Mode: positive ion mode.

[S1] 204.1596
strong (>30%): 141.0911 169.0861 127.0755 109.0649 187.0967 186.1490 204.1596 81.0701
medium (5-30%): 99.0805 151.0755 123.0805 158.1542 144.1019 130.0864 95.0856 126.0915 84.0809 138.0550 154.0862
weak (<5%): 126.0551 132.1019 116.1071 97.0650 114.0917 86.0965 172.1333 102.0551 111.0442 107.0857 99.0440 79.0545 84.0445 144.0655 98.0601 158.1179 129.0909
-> Ion formula C10H22NO3+; adduct and structure open. RT 2.4 min.
Peaks:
  m/z 81.0701 C6H9+
  m/z 84.0809 C5H10N+
  m/z 95.0856 C7H11+
  m/z 99.0805 C6H11O+
  m/z 109.0649 C7H9O+
  m/z 116.1071 C6H14NO+
  m/z 123.0805 C8H11O+
  m/z 126.0915 C7H12NO+
  m/z 127.0755 C7H11O2+
  m/z 130.0864 C6H12NO2+
  m/z 132.1019 C6H14NO2+
  m/z 141.0911 C8H13O2+
  m/z 144.1019 C7H14NO2+
  m/z 158.1542 C9H20NO+
  m/z 186.1490 C10H20NO2+
  m/z 204.1596 C10H22NO3+ (precursor)

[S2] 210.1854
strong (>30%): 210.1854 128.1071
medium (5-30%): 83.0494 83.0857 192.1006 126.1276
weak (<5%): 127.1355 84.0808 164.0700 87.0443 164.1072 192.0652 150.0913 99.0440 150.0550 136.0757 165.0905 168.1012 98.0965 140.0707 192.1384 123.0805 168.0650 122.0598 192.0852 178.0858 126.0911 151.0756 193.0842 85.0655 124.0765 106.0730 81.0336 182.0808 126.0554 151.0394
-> Ion formula C13H24NO+; adduct and structure open. RT 2.4 min.
Peaks:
  m/z 83.0494 C5H7O+
  m/z 83.0857 C6H11+
  m/z 84.0808 C5H10N+
  m/z 126.1276 C8H16N+
  m/z 128.1071 C7H14NO+
  m/z 210.1854 C13H24NO+ (precursor)

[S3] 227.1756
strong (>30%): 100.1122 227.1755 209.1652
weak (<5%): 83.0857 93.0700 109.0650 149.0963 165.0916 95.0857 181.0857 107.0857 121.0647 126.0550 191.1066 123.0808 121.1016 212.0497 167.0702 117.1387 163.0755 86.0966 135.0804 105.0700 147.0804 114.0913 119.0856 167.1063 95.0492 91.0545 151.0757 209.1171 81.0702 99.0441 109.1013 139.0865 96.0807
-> Ion formula C12H23N2O2+; adduct and structure open. RT 2.3 min.
Peaks:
  m/z 83.0857 C6H11+
  m/z 100.1122 C6H14N+
  m/z 209.1652 C12H21N2O+
  m/z 227.1755 C12H23N2O2+ (precursor)

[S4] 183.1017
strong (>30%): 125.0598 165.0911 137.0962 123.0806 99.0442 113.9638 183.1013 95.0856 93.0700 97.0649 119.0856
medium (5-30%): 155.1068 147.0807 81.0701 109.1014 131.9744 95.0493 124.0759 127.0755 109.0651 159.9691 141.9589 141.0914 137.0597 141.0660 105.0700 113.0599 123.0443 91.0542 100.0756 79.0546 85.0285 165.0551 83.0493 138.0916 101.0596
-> Ion formula C10H15O3+; adduct and structure open. RT 2.5 min.
Peaks:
  m/z 79.0546 C6H7+
  m/z 81.0701 C6H9+
  m/z 83.0493 C5H7O+
  m/z 85.0285 C4H5O2+
  m/z 91.0542 C7H7+
  m/z 93.0700 C7H9+
  m/z 95.0493 C6H7O+
  m/z 95.0856 C7H11+
  m/z 97.0649 C6H9O+
  m/z 99.0442 C5H7O2+
  m/z 101.0596 C5H9O2+
  m/z 105.0700 C8H9+
  m/z 109.0651 C7H9O+
  m/z 109.1014 C8H13+
  m/z 113.0599 C6H9O2+
  m/z 119.0856 C9H11+
  m/z 123.0443 C7H7O2+
  m/z 123.0806 C8H11O+
  m/z 125.0598 C7H9O2+
  m/z 127.0755 C7H11O2+
  m/z 137.0597 C8H9O2+
  m/z 137.0962 C9H13O+
  m/z 141.0914 C8H13O2+
  m/z 147.0807 C10H11O+
  m/z 155.1068 C9H15O2+
  m/z 165.0911 C10H13O2+
  m/z 183.1013 C10H15O3+ (precursor)

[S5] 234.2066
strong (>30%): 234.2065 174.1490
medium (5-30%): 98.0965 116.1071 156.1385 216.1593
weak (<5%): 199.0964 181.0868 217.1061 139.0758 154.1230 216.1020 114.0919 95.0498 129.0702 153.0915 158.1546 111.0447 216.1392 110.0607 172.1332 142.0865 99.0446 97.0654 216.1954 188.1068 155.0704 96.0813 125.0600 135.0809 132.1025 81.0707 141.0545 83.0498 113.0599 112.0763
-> Ion formula C12H28NO3+; adduct and structure open. RT 2.3 min.
Peaks:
  m/z 98.0965 C6H12N+
  m/z 116.1071 C6H14NO+
  m/z 156.1385 C9H18NO+
  m/z 174.1490 C9H20NO2+
  m/z 234.2065 C12H28NO3+ (precursor)

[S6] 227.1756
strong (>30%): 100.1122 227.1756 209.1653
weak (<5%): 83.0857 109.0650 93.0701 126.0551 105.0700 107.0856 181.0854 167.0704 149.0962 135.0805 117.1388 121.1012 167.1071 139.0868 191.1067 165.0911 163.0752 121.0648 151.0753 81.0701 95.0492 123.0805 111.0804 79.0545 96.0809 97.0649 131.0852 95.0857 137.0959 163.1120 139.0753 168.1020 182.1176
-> Ion formula C12H23N2O2+; adduct and structure open. RT 2.2 min.
Peaks:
  m/z 83.0857 C6H11+
  m/z 100.1122 C6H14N+
  m/z 209.1653 C12H21N2O+
  m/z 227.1756 C12H23N2O2+ (precursor)

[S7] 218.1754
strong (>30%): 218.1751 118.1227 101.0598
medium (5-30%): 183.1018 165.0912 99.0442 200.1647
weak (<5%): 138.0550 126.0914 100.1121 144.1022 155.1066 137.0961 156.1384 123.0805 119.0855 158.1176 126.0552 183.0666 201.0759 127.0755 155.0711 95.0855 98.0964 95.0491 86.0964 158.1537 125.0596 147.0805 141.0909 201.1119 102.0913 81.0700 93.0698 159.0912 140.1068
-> Ion formula C11H24NO3+; adduct and structure open. RT 2.2 min.
Peaks:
  m/z 95.0491 C6H7O+
  m/z 95.0855 C7H11+
  m/z 98.0964 C6H12N+
  m/z 99.0442 C5H7O2+
  m/z 100.1121 C6H14N+
  m/z 101.0598 C5H9O2+
  m/z 118.1227 C6H16NO+
  m/z 119.0855 C9H11+
  m/z 123.0805 C8H11O+
  m/z 137.0961 C9H13O+
  m/z 144.1022 C7H14NO2+
  m/z 155.1066 C9H15O2+
  m/z 156.1384 C9H18NO+
  m/z 158.1176 C8H16NO2+
  m/z 200.1647 C11H22NO2+
  m/z 218.1751 C11H24NO3+ (precursor)

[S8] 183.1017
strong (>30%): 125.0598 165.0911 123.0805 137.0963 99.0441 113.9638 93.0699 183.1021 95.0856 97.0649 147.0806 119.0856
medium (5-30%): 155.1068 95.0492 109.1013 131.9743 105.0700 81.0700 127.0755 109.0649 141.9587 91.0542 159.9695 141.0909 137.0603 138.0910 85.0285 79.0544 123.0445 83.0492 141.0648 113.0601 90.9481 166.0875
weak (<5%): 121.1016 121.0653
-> Ion formula C10H15O3+; adduct and structure open. RT 2.3 min.
Peaks:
  m/z 79.0544 C6H7+
  m/z 81.0700 C6H9+
  m/z 83.0492 C5H7O+
  m/z 85.0285 C4H5O2+
  m/z 91.0542 C7H7+
  m/z 93.0699 C7H9+
  m/z 95.0492 C6H7O+
  m/z 95.0856 C7H11+
  m/z 97.0649 C6H9O+
  m/z 99.0441 C5H7O2+
  m/z 105.0700 C8H9+
  m/z 109.0649 C7H9O+
  m/z 109.1013 C8H13+
  m/z 113.0601 C6H9O2+
  m/z 119.0856 C9H11+
  m/z 121.0653 C8H9O+
  m/z 121.1016 C9H13+
  m/z 123.0445 C7H7O2+
  m/z 123.0805 C8H11O+
  m/z 125.0598 C7H9O2+
  m/z 127.0755 C7H11O2+
  m/z 137.0603 C8H9O2+
  m/z 137.0963 C9H13O+
  m/z 141.0909 C8H13O2+
  m/z 147.0806 C10H11O+
  m/z 155.1068 C9H15O2+
  m/z 165.0911 C10H13O2+
  m/z 183.1021 C10H15O3+ (precursor)

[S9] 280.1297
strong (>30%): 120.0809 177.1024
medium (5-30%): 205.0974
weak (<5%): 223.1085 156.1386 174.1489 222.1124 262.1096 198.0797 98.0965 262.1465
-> Ion C13H18N3O4+, likely [M+H]+ of C13H17N3O4; structure open. Class: Carboxylic acids and derivatives. RT 2.3 min.
Peaks:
  m/z 120.0809 C8H10N+
  m/z 177.1024 C10H13N2O+
  m/z 205.0974 C11H13N2O2+
Chance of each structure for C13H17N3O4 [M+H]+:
  Gly-Phe-Gly, NCC(=O)NC(Cc1ccccc1)C(=O)NCC(=O)O, p=16%
  Gly-Gly-Phe, NCC(=O)NCC(=O)NC(Cc1ccccc1)C(=O)O, p=7%
  Phe-Gly-Gly, NC(Cc1ccccc1)C(=O)NCC(=O)NCC(=O)O, p=6%
  other, p=71%

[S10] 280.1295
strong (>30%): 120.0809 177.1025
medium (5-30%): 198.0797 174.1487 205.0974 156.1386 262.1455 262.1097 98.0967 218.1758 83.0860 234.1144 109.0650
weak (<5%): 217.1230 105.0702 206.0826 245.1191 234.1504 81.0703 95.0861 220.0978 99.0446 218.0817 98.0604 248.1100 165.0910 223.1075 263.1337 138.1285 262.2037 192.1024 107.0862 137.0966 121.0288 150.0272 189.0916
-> Ion C13H18N3O4+, likely [M+H]+ of C13H17N3O4; structure open. RT 2.4 min.
Peaks:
  m/z 81.0703 C6H9+
  m/z 83.0860 C6H11+
  m/z 95.0861 C7H11+
  m/z 98.0967 C6H12N+
  m/z 99.0446 C5H7O2+
  m/z 105.0702 C8H9+
  m/z 109.0650 C7H9O+
  m/z 120.0809 C8H10N+
  m/z 177.1025 C10H13N2O+
  m/z 198.0797 C12H10N2O+•
  m/z 205.0974 C11H13N2O2+
  m/z 218.0817 C12H12NO3+
  m/z 220.0978 C12H14NO3+
Chance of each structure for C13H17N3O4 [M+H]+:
  Phe-Gly-Gly, NC(Cc1ccccc1)C(=O)NCC(=O)NCC(=O)O, p=29%
  Gly-Phe-Gly, NCC(=O)NC(Cc1ccccc1)C(=O)NCC(=O)O, p=4%
  Gly-Gly-Phe, NCC(=O)NCC(=O)NC(Cc1ccccc1)C(=O)O, p=3%
  other, p=64%

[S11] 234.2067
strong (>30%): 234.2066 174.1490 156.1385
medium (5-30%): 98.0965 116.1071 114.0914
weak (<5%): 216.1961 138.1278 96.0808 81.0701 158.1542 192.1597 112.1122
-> Ion formula C12H28NO3+; adduct and structure open. RT 2.4 min.
Peaks:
  m/z 98.0965 C6H12N+
  m/z 114.0914 C6H12NO+
  m/z 116.1071 C6H14NO+
  m/z 156.1385 C9H18NO+
  m/z 174.1490 C9H20NO2+
  m/z 234.2066 C12H28NO3+ (precursor)

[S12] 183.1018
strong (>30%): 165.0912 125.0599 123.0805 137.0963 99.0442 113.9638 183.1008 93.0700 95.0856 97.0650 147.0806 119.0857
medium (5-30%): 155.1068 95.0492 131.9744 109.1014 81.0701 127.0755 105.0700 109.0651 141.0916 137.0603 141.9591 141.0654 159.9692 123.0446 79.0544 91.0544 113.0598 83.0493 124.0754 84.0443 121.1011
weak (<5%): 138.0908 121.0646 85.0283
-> Ion formula C10H15O3+; adduct and structure open. RT 2.4 min.
Peaks:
  m/z 79.0544 C6H7+
  m/z 81.0701 C6H9+
  m/z 83.0493 C5H7O+
  m/z 85.0283 C4H5O2+
  m/z 91.0544 C7H7+
  m/z 93.0700 C7H9+
  m/z 95.0492 C6H7O+
  m/z 95.0856 C7H11+
  m/z 97.0650 C6H9O+
  m/z 99.0442 C5H7O2+
  m/z 105.0700 C8H9+
  m/z 109.0651 C7H9O+
  m/z 109.1014 C8H13+
  m/z 113.0598 C6H9O2+
  m/z 119.0857 C9H11+
  m/z 121.0646 C8H9O+
  m/z 121.1011 C9H13+
  m/z 123.0446 C7H7O2+
  m/z 123.0805 C8H11O+
  m/z 125.0599 C7H9O2+
  m/z 127.0755 C7H11O2+
  m/z 137.0603 C8H9O2+
  m/z 137.0963 C9H13O+
  m/z 141.0916 C8H13O2+
  m/z 147.0806 C10H11O+
  m/z 155.1068 C9H15O2+
  m/z 165.0912 C10H13O2+
  m/z 183.1008 C10H15O3+ (precursor)

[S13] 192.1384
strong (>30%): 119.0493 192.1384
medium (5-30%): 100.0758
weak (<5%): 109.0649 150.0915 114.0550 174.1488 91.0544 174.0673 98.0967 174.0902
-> Ion formula C12H18NO+; adduct and structure open. RT 2.4 min.
Peaks:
  m/z 100.0758 C5H10NO+
  m/z 119.0493 C8H7O+
  m/z 192.1384 C12H18NO+ (precursor)

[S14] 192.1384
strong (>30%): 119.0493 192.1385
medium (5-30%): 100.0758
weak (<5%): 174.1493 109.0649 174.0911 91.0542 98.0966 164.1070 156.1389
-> Ion formula C12H18NO+; adduct and structure open. RT 2.3 min.
Peaks:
  m/z 100.0758 C5H10NO+
  m/z 119.0493 C8H7O+
  m/z 192.1385 C12H18NO+ (precursor)

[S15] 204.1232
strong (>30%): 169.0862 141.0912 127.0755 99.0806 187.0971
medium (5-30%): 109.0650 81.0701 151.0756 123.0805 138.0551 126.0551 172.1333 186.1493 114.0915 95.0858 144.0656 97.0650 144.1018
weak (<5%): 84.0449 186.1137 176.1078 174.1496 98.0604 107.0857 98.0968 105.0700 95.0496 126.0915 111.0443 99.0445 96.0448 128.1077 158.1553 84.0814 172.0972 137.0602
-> Ion formula C9H18NO4+; adduct and structure open. RT 2.5 min.
Peaks:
  m/z 81.0701 C6H9+
  m/z 95.0858 C7H11+
  m/z 97.0650 C6H9O+
  m/z 99.0806 C6H11O+
  m/z 109.0650 C7H9O+
  m/z 123.0805 C8H11O+
  m/z 127.0755 C7H11O2+
  m/z 141.0912 C8H13O2+
  m/z 151.0756 C9H11O2+
  m/z 169.0862 C9H13O3+
  m/z 187.0971 C9H15O4+

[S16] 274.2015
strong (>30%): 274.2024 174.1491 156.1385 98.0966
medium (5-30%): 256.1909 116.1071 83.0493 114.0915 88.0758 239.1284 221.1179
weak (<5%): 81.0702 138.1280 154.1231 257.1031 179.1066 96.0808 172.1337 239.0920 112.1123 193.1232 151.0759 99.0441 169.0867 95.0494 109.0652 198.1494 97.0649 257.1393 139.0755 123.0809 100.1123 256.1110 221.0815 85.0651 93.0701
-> Ion C14H28NO4+, likely [M+H]+ of C14H27NO4; structure open. RT 2.3 min.
Peaks:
  m/z 81.0702 C6H9+
  m/z 83.0493 C5H7O+
  m/z 88.0758 C4H10NO+
  m/z 98.0966 C6H12N+
  m/z 114.0915 C6H12NO+
  m/z 116.1071 C6H14NO+
  m/z 138.1280 C9H16N+
  m/z 154.1231 C9H16NO+
  m/z 156.1385 C9H18NO+
  m/z 174.1491 C9H20NO2+
  m/z 256.1909 C14H26NO3+
  m/z 274.2024 C14H28NO4+ (precursor)

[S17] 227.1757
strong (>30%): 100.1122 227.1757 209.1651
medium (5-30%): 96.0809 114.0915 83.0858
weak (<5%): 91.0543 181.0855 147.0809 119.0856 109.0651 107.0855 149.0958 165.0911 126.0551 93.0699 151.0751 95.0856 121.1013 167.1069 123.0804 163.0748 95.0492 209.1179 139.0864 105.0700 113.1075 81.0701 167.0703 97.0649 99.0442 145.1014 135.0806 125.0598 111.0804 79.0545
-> Ion formula C12H23N2O2+; adduct and structure open. RT 2.4 min.
Peaks:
  m/z 83.0858 C6H11+
  m/z 91.0543 C7H7+
  m/z 96.0809 C6H10N+
  m/z 100.1122 C6H14N+
  m/z 114.0915 C6H12NO+
  m/z 209.1651 C12H21N2O+
  m/z 227.1757 C12H23N2O2+ (precursor)

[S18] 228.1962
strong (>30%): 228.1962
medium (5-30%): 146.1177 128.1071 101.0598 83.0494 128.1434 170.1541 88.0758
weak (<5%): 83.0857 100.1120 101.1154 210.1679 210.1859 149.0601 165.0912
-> Ion formula C13H26NO2+; adduct and structure open. RT 2.4 min.
Peaks:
  m/z 83.0494 C5H7O+
  m/z 83.0857 C6H11+
  m/z 88.0758 C4H10NO+
  m/z 100.1120 C6H14N+
  m/z 101.0598 C5H9O2+
  m/z 128.1071 C7H14NO+
  m/z 128.1434 C8H18N+
  m/z 146.1177 C7H16NO2+
  m/z 170.1541 C10H20NO+
  m/z 228.1962 C13H26NO2+ (precursor)

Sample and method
Source given for the study: environmental samples
Instrument: Q Exactive
Study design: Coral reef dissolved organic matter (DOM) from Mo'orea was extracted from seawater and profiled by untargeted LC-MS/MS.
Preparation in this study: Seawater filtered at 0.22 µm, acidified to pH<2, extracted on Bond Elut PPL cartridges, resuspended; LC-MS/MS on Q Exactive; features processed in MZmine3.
Sample metadata: setting: coral reef, Mo'orea; material: seawater DOM (PPL extract); method: Q Exactive LC-MS/MS, PPL extract
Project: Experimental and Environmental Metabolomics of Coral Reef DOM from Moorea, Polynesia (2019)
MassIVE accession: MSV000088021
